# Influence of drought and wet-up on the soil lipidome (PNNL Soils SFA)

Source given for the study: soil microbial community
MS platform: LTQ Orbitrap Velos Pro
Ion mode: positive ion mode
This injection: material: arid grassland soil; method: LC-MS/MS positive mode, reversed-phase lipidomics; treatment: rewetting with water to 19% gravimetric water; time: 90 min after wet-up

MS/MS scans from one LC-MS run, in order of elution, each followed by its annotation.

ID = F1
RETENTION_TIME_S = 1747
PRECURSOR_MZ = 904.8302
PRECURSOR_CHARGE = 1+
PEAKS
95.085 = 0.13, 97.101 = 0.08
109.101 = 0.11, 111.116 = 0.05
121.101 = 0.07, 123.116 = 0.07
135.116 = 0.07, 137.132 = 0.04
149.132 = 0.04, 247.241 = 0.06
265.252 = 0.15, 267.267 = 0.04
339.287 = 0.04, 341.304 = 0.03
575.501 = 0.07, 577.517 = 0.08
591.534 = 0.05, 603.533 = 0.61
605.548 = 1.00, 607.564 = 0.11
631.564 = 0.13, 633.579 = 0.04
Lipid: TG 54:2 (C57H106O6, [M+NH4]+).
Annotated peaks: 95.085: C7H11+; 97.101: C7H13+; 109.101: C8H13+; 111.116: C8H15+; 121.101: C9H13+; 123.116: C9H15+; 135.116: C10H15+; 149.132: C11H17+; 247.241: C18H31+; 265.252: C18H33O+; 575.501: C37H67O4+; 577.517: C37H69O4+; 591.534: C38H71O4+; 603.533: C39H71O4+; 605.548: C39H73O4+; 607.564: C39H75O4+; 631.564: C41H75O4+; 633.579: C41H77O4+

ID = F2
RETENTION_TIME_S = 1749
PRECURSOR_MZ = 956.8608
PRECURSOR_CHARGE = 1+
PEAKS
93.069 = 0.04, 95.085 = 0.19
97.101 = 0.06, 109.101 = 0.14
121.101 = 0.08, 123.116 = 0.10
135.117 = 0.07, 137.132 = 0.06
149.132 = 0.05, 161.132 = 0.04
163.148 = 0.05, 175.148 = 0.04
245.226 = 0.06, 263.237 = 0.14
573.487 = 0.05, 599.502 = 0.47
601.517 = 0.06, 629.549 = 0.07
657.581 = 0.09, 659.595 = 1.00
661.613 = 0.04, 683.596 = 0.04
triacylglycerol; TG 58:4; C61H110O6; [M+NH4]+.
Annotated peaks: 93.069: C7H9+; 95.085: C7H11+; 97.101: C7H13+; 109.101: C8H13+; 121.101: C9H13+; 123.116: C9H15+; 135.117: C10H15+; 137.132: C10H17+; 149.132: C11H17+; 161.132: C12H17+; 163.148: C12H19+; 175.148: C13H19+; 245.226: C18H29+; 263.237: C18H31O+; 573.487: C37H65O4+; 599.502: C39H67O4+; 601.517: C39H69O4+; 629.549: C41H73O4+; 657.581: C43H77O4+; 659.595: C43H79O4+; 661.613: C43H81O4+; 683.596: C45H79O4+

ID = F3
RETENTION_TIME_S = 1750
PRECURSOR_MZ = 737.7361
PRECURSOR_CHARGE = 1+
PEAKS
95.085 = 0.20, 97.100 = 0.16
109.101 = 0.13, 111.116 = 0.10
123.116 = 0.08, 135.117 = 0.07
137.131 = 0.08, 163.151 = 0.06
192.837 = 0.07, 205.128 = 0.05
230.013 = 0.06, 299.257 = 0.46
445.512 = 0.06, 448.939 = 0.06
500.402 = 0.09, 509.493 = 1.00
Ion formula C48H97O4+; adduct and structure open. Likely class: Glycerolipids. Confidence 0.91.
Annotated peaks: 95.085: C7H11+; 97.100: C7H13+; 109.101: C8H13+; 111.116: C8H15+; 123.116: C9H15+; 135.117: C10H15+; 137.131: C10H17+; 299.257: C18H35O3+; 509.493: C33H65O3+

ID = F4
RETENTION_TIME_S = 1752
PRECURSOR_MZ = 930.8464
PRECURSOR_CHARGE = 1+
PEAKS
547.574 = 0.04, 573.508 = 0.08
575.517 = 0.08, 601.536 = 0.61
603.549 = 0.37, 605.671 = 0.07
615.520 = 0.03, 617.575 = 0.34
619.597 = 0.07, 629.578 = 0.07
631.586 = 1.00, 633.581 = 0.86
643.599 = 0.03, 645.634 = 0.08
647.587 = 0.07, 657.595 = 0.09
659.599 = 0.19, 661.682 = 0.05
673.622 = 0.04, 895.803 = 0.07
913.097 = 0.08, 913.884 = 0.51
Ion formula C59H112NO6+; adduct and structure open. Likely class: Glycerolipids. Confidence 0.98.
Annotated peaks: 573.508: C34H69O6+; 601.536: C36H73O6+; 617.575: C40H75NO3+•; 631.586: C38H79O6+; 633.581: C41H77O4+; 661.682: C45H89O2+

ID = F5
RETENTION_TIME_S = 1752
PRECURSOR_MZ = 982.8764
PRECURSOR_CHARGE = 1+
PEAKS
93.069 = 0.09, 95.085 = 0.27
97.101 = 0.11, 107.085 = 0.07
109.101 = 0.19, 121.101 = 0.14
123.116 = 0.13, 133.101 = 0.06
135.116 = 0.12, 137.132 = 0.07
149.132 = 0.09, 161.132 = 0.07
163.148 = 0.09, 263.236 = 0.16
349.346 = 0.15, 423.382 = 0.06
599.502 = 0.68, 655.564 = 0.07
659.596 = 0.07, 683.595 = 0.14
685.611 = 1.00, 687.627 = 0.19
Level 3: TG 60:5 | C63H112O6 | [M+NH4]+. Sum composition; the individual chains are not resolved.
Annotated peaks: 93.069: C7H9+; 95.085: C7H11+; 97.101: C7H13+; 107.085: C8H11+; 109.101: C8H13+; 121.101: C9H13+; 123.116: C9H15+; 133.101: C10H13+; 135.116: C10H15+; 137.132: C10H17+; 149.132: C11H17+; 161.132: C12H17+; 163.148: C12H19+; 263.236: C18H31O+; 349.346: C24H45O+; 423.382: C27H51O3+; 599.502: C39H67O4+; 655.564: C43H75O4+; 659.596: C43H79O4+; 683.595: C45H79O4+; 685.611: C45H81O4+; 687.627: C45H83O4+

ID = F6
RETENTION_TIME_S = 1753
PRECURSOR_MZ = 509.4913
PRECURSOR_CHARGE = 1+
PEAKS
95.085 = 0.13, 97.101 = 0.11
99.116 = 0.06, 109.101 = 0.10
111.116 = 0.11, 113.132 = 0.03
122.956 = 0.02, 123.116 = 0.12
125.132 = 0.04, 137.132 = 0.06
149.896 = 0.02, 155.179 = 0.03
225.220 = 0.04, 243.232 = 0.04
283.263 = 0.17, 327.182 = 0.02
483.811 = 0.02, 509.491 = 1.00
Tentative composition C33H65O3+. Possibly formed in the source. Confidence 0.66.
Annotated peaks: 95.085: C7H11+; 97.101: C7H13+; 99.116: C7H15+; 109.101: C8H13+; 111.116: C8H15+; 113.132: C8H17+; 123.116: C9H15+; 125.132: C9H17+; 137.132: C10H17+; 155.179: C11H23+; 225.220: C15H29O+; 243.232: C15H31O2+; 283.263: C18H35O2+; 509.491: C33H65O3+ (precursor)

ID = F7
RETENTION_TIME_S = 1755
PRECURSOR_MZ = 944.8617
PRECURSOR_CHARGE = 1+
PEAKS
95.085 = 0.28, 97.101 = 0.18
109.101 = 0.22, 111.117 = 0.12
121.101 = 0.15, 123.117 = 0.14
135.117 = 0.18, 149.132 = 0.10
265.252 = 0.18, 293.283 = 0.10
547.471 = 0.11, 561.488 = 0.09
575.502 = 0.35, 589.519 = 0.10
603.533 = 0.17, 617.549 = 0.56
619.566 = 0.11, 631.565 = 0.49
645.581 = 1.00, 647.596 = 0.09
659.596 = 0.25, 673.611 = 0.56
triacylglycerol; TG 57:3; C60H110O6; [M+NH4]+.
Annotated peaks: 95.085: C7H11+; 97.101: C7H13+; 109.101: C8H13+; 111.117: C8H15+; 121.101: C9H13+; 123.117: C9H15+; 135.117: C10H15+; 149.132: C11H17+; 265.252: C18H33O+; 293.283: C20H37O+; 547.471: C35H63O4+; 561.488: C36H65O4+; 575.502: C37H67O4+; 589.519: C38H69O4+; 603.533: C39H71O4+; 617.549: C40H73O4+; 619.566: C40H75O4+; 631.565: C41H75O4+; 645.581: C42H77O4+; 647.596: C42H79O4+; 659.596: C43H79O4+; 673.611: C44H81O4+

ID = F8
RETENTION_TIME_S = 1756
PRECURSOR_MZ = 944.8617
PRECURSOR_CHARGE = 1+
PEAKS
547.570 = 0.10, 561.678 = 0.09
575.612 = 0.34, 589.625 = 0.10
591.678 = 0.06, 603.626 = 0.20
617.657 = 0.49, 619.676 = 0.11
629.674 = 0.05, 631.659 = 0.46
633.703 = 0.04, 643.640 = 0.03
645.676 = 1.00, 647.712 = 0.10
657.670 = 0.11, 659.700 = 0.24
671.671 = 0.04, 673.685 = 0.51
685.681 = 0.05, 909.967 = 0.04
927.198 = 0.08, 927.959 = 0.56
Ion formula C60H114NO6+; adduct and structure open. Likely class: Glycerolipids. Confidence 0.96.
Annotated peaks: 575.612: C40H79O+; 589.625: C41H81O+; 591.678: C42H87+; 617.657: C43H85O+; 619.676: C43H87O+; 671.671: C46H87O2+; 673.685: C46H89O2+; 685.681: C47H89O2+

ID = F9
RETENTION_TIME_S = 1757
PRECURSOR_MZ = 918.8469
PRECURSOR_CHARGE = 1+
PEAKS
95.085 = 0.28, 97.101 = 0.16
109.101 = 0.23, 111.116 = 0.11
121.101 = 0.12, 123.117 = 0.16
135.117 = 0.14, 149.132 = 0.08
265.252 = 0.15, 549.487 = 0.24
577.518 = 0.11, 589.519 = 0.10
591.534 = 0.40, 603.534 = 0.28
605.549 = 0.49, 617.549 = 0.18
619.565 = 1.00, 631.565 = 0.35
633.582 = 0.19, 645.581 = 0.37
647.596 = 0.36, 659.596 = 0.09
triacylglycerol; TG 55:2; C58H108O6; [M+NH4]+. Only the total of carbons and double bonds is known.
Annotated peaks: 95.085: C7H11+; 97.101: C7H13+; 109.101: C8H13+; 111.116: C8H15+; 121.101: C9H13+; 123.117: C9H15+; 135.117: C10H15+; 149.132: C11H17+; 265.252: C18H33O+; 549.487: C35H65O4+; 577.518: C37H69O4+; 589.519: C38H69O4+; 591.534: C38H71O4+; 603.534: C39H71O4+; 605.549: C39H73O4+; 617.549: C40H73O4+; 619.565: C40H75O4+; 631.565: C41H75O4+; 633.582: C41H77O4+; 645.581: C42H77O4+; 647.596: C42H79O4+; 659.596: C43H79O4+

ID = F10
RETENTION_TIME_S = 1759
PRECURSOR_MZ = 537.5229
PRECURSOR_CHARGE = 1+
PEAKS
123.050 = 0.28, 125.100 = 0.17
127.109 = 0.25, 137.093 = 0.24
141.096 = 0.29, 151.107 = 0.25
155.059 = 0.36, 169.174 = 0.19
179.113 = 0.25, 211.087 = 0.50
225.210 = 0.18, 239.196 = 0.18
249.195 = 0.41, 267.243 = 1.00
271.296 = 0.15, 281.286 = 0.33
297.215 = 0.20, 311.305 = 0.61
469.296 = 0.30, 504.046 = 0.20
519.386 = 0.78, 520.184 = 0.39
Unknown.

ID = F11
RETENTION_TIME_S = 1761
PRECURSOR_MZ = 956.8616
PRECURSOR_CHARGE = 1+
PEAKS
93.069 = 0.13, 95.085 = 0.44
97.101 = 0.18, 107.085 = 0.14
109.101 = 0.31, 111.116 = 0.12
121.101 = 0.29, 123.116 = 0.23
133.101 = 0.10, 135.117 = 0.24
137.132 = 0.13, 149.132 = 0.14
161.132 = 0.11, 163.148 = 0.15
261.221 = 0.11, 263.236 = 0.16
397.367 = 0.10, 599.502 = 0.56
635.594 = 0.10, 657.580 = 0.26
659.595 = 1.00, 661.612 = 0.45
Level 3: TG 58:4 | C61H110O6 | [M+NH4]+. Sum composition; the individual chains are not resolved.
Annotated peaks: 93.069: C7H9+; 95.085: C7H11+; 97.101: C7H13+; 107.085: C8H11+; 109.101: C8H13+; 111.116: C8H15+; 121.101: C9H13+; 123.116: C9H15+; 133.101: C10H13+; 135.117: C10H15+; 137.132: C10H17+; 149.132: C11H17+; 161.132: C12H17+; 163.148: C12H19+; 261.221: C18H29O+; 263.236: C18H31O+; 397.367: C25H49O3+; 599.502: C39H67O4+; 635.594: C41H79O4+; 657.580: C43H77O4+; 659.595: C43H79O4+; 661.612: C43H81O4+

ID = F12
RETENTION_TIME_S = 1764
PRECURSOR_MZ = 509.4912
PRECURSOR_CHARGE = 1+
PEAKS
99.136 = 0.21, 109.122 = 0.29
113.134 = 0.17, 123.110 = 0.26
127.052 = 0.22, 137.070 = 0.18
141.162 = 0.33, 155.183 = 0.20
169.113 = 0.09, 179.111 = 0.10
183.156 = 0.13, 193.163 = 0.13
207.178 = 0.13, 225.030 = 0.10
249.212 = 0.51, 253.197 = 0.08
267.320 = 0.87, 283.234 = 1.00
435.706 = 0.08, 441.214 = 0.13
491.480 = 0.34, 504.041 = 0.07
Not annotated.

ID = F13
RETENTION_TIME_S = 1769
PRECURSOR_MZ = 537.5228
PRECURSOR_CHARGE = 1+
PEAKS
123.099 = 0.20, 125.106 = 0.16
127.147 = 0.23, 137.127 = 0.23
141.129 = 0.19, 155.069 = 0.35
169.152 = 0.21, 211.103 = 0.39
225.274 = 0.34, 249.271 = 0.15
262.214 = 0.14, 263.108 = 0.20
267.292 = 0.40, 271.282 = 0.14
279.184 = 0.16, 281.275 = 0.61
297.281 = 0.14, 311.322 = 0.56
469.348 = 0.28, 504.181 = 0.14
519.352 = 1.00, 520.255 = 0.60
Unassigned.

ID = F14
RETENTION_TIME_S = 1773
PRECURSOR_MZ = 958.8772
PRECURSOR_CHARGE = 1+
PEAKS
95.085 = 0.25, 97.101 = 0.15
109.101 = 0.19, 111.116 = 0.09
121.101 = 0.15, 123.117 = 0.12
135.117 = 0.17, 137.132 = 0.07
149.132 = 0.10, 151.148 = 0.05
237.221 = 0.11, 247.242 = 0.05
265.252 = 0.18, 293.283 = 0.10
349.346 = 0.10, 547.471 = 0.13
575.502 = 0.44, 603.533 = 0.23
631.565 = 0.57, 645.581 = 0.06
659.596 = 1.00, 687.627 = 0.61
triacylglycerol; TG 58:3; C61H112O6; [M+NH4]+.
Annotated peaks: 95.085: C7H11+; 97.101: C7H13+; 109.101: C8H13+; 111.116: C8H15+; 121.101: C9H13+; 123.117: C9H15+; 135.117: C10H15+; 137.132: C10H17+; 149.132: C11H17+; 151.148: C11H19+; 237.221: C16H29O+; 247.242: C18H31+; 265.252: C18H33O+; 293.283: C20H37O+; 349.346: C24H45O+; 547.471: C35H63O4+; 575.502: C37H67O4+; 603.533: C39H71O4+; 631.565: C41H75O4+; 645.581: C42H77O4+; 659.596: C43H79O4+; 687.627: C45H83O4+

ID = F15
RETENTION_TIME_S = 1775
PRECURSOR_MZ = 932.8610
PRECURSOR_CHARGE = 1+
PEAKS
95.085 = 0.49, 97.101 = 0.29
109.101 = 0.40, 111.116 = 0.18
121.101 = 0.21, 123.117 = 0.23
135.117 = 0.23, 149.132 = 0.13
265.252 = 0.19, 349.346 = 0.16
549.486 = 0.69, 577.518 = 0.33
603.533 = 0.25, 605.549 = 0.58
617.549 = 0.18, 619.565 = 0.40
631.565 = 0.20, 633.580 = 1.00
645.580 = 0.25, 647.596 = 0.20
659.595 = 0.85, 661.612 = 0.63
Level 3: TG 56:2 | C59H110O6 | [M+NH4]+. Sum composition; the individual chains are not resolved.
Annotated peaks: 95.085: C7H11+; 97.101: C7H13+; 109.101: C8H13+; 111.116: C8H15+; 121.101: C9H13+; 123.117: C9H15+; 135.117: C10H15+; 149.132: C11H17+; 265.252: C18H33O+; 349.346: C24H45O+; 549.486: C35H65O4+; 577.518: C37H69O4+; 603.533: C39H71O4+; 605.549: C39H73O4+; 617.549: C40H73O4+; 619.565: C40H75O4+; 631.565: C41H75O4+; 633.580: C41H77O4+; 645.580: C42H77O4+; 647.596: C42H79O4+; 659.595: C43H79O4+; 661.612: C43H81O4+

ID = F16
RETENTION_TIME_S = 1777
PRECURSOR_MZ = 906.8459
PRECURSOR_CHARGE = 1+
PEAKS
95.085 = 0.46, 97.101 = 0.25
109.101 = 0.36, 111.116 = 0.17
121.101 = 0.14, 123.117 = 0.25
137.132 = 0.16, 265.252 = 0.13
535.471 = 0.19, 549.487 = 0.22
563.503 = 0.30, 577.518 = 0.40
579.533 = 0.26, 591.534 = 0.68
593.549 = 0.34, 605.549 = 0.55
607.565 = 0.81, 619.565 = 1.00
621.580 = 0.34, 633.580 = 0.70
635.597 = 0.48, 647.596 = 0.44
[M+NH4]+ of TG 54:1, C57H108O6 (rule-based lipid annotation).
Annotated peaks: 95.085: C7H11+; 97.101: C7H13+; 109.101: C8H13+; 111.116: C8H15+; 121.101: C9H13+; 123.117: C9H15+; 137.132: C10H17+; 265.252: C18H33O+; 535.471: C34H63O4+; 549.487: C35H65O4+; 563.503: C36H67O4+; 577.518: C37H69O4+; 579.533: C37H71O4+; 591.534: C38H71O4+; 593.549: C38H73O4+; 605.549: C39H73O4+; 607.565: C39H75O4+; 619.565: C40H75O4+; 621.580: C40H77O4+; 633.580: C41H77O4+; 635.597: C41H79O4+; 647.596: C42H79O4+

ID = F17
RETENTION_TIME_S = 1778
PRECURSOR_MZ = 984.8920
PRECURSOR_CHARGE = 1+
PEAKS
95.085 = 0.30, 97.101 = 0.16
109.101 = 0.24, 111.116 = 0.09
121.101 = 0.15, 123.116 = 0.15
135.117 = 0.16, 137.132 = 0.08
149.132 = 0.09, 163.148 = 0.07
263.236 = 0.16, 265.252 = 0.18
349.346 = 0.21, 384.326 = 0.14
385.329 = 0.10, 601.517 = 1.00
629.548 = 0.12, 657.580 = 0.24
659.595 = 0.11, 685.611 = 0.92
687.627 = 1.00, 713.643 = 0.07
[M+NH4]+ of TG 60:4, C63H114O6 (rule-based lipid annotation). Only the total of carbons and double bonds is known.
Annotated peaks: 95.085: C7H11+; 97.101: C7H13+; 109.101: C8H13+; 111.116: C8H15+; 121.101: C9H13+; 123.116: C9H15+; 135.117: C10H15+; 137.132: C10H17+; 149.132: C11H17+; 163.148: C12H19+; 263.236: C18H31O+; 265.252: C18H33O+; 349.346: C24H45O+; 384.326: C26H42NO+; 385.329: C23H45O4+; 601.517: C39H69O4+; 629.548: C41H73O4+; 657.580: C43H77O4+; 659.595: C43H79O4+; 685.611: C45H81O4+; 687.627: C45H83O4+; 713.643: C47H85O4+

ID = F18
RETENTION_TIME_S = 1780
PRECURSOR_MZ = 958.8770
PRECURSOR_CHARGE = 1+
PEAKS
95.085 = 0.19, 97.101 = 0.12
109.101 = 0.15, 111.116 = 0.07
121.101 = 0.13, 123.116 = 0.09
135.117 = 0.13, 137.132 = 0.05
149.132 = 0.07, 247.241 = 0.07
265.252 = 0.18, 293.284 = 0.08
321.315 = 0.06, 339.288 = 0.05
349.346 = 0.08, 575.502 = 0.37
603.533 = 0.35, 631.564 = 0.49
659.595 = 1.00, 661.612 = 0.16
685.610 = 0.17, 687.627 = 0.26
Level 3: TG 58:3 | C61H112O6 | [M+NH4]+. Sum composition; the individual chains are not resolved.
Annotated peaks: 95.085: C7H11+; 97.101: C7H13+; 109.101: C8H13+; 111.116: C8H15+; 121.101: C9H13+; 123.116: C9H15+; 135.117: C10H15+; 137.132: C10H17+; 149.132: C11H17+; 247.241: C18H31+; 265.252: C18H33O+; 293.284: C20H37O+; 321.315: C22H41O+; 339.288: C21H39O3+; 349.346: C24H45O+; 575.502: C37H67O4+; 603.533: C39H71O4+; 631.564: C41H75O4+; 659.595: C43H79O4+; 661.612: C43H81O4+; 685.610: C45H81O4+; 687.627: C45H83O4+

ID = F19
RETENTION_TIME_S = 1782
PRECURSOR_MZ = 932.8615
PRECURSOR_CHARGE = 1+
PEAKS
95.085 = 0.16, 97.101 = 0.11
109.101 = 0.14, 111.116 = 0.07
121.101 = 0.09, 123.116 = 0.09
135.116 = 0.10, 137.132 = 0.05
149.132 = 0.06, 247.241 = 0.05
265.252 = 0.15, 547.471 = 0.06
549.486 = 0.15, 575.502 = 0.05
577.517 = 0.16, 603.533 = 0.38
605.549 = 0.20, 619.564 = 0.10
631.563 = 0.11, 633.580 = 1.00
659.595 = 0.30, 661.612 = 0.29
Lipid: TG 56:2 (C59H110O6, [M+NH4]+).
Annotated peaks: 95.085: C7H11+; 97.101: C7H13+; 109.101: C8H13+; 111.116: C8H15+; 121.101: C9H13+; 123.116: C9H15+; 135.116: C10H15+; 137.132: C10H17+; 149.132: C11H17+; 247.241: C18H31+; 265.252: C18H33O+; 547.471: C35H63O4+; 549.486: C35H65O4+; 575.502: C37H67O4+; 577.517: C37H69O4+; 603.533: C39H71O4+; 605.549: C39H73O4+; 619.564: C40H75O4+; 631.563: C41H75O4+; 633.580: C41H77O4+; 659.595: C43H79O4+; 661.612: C43H81O4+

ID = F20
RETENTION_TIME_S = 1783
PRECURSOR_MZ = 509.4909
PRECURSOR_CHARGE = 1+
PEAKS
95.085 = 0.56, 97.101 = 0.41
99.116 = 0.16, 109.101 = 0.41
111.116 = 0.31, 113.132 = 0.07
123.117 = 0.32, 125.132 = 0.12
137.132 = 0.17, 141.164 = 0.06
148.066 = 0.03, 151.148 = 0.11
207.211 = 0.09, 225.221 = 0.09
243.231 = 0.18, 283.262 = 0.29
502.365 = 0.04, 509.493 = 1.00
Tentative composition C33H65O3+. Confidence 0.66.
Annotated peaks: 95.085: C7H11+; 97.101: C7H13+; 99.116: C7H15+; 109.101: C8H13+; 111.116: C8H15+; 113.132: C8H17+; 123.117: C9H15+; 125.132: C9H17+; 137.132: C10H17+; 141.164: C10H21+; 151.148: C11H19+; 207.211: C15H27+; 225.221: C15H29O+; 243.231: C15H31O2+; 283.262: C18H35O2+; 509.493: C33H65O3+ (precursor)

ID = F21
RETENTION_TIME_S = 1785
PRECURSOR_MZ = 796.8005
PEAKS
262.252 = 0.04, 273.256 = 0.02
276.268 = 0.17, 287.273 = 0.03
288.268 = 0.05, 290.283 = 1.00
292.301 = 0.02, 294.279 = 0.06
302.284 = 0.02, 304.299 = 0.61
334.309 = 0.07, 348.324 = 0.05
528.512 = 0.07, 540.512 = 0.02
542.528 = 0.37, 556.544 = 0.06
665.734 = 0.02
Not annotated.

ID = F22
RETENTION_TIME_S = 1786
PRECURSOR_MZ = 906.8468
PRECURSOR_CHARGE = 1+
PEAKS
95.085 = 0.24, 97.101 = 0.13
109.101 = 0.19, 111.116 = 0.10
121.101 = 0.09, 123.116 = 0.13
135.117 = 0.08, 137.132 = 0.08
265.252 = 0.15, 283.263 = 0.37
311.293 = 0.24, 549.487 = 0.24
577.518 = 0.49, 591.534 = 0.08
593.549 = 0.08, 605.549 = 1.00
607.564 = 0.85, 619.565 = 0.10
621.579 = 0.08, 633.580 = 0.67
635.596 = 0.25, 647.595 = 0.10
Level 3: TG 54:1 | C57H108O6 | [M+NH4]+.
Annotated peaks: 95.085: C7H11+; 97.101: C7H13+; 109.101: C8H13+; 111.116: C8H15+; 121.101: C9H13+; 123.116: C9H15+; 135.117: C10H15+; 137.132: C10H17+; 265.252: C18H33O+; 283.263: C18H35O2+; 311.293: C20H39O2+; 549.487: C35H65O4+; 577.518: C37H69O4+; 591.534: C38H71O4+; 593.549: C38H73O4+; 605.549: C39H73O4+; 607.564: C39H75O4+; 619.565: C40H75O4+; 621.579: C40H77O4+; 633.580: C41H77O4+; 635.596: C41H79O4+; 647.595: C42H79O4+

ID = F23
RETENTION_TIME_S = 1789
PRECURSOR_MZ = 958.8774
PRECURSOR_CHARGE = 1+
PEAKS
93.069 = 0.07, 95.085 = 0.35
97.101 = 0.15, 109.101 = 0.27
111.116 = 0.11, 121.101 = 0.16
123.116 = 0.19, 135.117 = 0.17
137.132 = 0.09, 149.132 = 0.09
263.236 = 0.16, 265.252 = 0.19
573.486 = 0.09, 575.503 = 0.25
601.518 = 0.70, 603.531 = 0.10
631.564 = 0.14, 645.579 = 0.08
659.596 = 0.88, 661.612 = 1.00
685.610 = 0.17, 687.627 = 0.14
triacylglycerol; TG 58:3; C61H112O6; [M+NH4]+.
Annotated peaks: 93.069: C7H9+; 95.085: C7H11+; 97.101: C7H13+; 109.101: C8H13+; 111.116: C8H15+; 121.101: C9H13+; 123.116: C9H15+; 135.117: C10H15+; 137.132: C10H17+; 149.132: C11H17+; 263.236: C18H31O+; 265.252: C18H33O+; 573.486: C37H65O4+; 575.503: C37H67O4+; 601.518: C39H69O4+; 603.531: C39H71O4+; 631.564: C41H75O4+; 645.579: C42H77O4+; 659.596: C43H79O4+; 661.612: C43H81O4+; 685.610: C45H81O4+; 687.627: C45H83O4+

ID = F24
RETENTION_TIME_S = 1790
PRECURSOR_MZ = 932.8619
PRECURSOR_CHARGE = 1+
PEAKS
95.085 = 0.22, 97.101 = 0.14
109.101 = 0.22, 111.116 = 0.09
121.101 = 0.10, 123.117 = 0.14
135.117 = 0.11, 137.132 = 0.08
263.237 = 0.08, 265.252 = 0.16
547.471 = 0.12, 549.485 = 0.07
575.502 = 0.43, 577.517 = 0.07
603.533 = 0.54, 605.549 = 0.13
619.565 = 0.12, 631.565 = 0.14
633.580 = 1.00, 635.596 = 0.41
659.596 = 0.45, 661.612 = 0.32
Level 3: TG 56:2 | C59H110O6 | [M+NH4]+.
Annotated peaks: 95.085: C7H11+; 97.101: C7H13+; 109.101: C8H13+; 111.116: C8H15+; 121.101: C9H13+; 123.117: C9H15+; 135.117: C10H15+; 137.132: C10H17+; 263.237: C18H31O+; 265.252: C18H33O+; 547.471: C35H63O4+; 549.485: C35H65O4+; 575.502: C37H67O4+; 577.517: C37H69O4+; 603.533: C39H71O4+; 605.549: C39H73O4+; 619.565: C40H75O4+; 631.565: C41H75O4+; 633.580: C41H77O4+; 635.596: C41H79O4+; 659.596: C43H79O4+; 661.612: C43H81O4+

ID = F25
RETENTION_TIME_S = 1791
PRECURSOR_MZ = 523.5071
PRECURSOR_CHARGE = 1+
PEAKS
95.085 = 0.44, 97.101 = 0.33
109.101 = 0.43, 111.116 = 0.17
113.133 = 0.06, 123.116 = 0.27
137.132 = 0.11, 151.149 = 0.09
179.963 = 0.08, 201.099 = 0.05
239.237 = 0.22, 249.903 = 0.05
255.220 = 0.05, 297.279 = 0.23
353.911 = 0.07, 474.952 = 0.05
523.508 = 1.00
Formula only (level 4): ion C34H67O3+; adduct uncertain.
Annotated peaks: 95.085: C7H11+; 97.101: C7H13+; 109.101: C8H13+; 111.116: C8H15+; 113.133: C8H17+; 123.116: C9H15+; 137.132: C10H17+; 151.149: C11H19+; 239.237: C16H31O+; 297.279: C19H37O2+; 523.508: C34H67O3+ (precursor)
